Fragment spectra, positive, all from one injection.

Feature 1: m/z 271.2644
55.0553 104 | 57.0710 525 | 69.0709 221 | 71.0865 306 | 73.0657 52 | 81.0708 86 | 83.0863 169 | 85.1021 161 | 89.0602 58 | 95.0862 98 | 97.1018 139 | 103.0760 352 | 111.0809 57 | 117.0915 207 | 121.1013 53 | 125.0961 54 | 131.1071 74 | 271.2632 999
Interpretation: Ion C17H35O2+, likely [M+H]+ of C17H34O2; structure open. Eluted at 9.6 min.
Peak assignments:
271.2632 C17H35O2+ (precursor)
131.1071 C7H15O2+
125.0961 C8H13O+
121.1013 C9H13+
117.0915 C6H13O2+
111.0809 C7H11O+
103.0760 C5H11O2+
97.1018 C7H13+
95.0862 C7H11+
85.1021 C6H13+
83.0863 C6H11+
81.0708 C6H9+
73.0657 C4H9O+
71.0865 C5H11+
69.0709 C5H9+
57.0710 C4H9+
55.0553 C4H7+
Possible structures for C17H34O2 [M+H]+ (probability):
Methyl hexadecanoate, CCCCCCCCCCCCCCCC(=O)OC: 0.38
none of these: 0.62

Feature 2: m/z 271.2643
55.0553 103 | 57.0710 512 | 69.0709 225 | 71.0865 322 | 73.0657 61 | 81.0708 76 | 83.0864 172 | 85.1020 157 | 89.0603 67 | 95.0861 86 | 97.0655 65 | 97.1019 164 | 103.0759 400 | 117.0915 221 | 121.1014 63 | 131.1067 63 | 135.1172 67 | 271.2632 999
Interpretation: Ion C17H35O2+, likely [M+H]+ of C17H34O2; structure open. Class: Fatty Acyls. Eluted at 9.7 min.
Peak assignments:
271.2632 C17H35O2+ (precursor)
135.1172 C10H15+
131.1067 C7H15O2+
121.1014 C9H13+
117.0915 C6H13O2+
103.0759 C5H11O2+
97.1019 C7H13+
97.0655 C6H9O+
95.0861 C7H11+
85.1020 C6H13+
83.0864 C6H11+
81.0708 C6H9+
73.0657 C4H9O+
71.0865 C5H11+
69.0709 C5H9+
57.0710 C4H9+
55.0553 C4H7+
Possible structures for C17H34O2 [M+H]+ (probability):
Methyl hexadecanoate, CCCCCCCCCCCCCCCC(=O)OC: 0.38
none of these: 0.62

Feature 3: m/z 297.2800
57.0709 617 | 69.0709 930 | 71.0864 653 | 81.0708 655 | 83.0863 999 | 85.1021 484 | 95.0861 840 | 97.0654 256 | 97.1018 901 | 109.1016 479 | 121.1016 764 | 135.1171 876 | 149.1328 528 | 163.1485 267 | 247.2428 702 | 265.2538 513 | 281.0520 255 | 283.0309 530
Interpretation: Composition C19H37O2+; not identified further. Class: Fatty Acyls. Eluted at 9.6 min.
Peak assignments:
265.2538 C18H33O+
247.2428 C18H31+
163.1485 C12H19+
149.1328 C11H17+
135.1171 C10H15+
121.1016 C9H13+
109.1016 C8H13+
97.1018 C7H13+
97.0654 C6H9O+
95.0861 C7H11+
85.1021 C6H13+
83.0863 C6H11+
81.0708 C6H9+
71.0864 C5H11+
69.0709 C5H9+
57.0709 C4H9+

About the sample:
Sample origin: Streptomyces coelicolor
MS platform: Diones UltiMate 3000
Preparation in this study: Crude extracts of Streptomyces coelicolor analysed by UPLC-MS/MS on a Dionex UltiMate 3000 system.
Data set: Streptomyces data August 2019
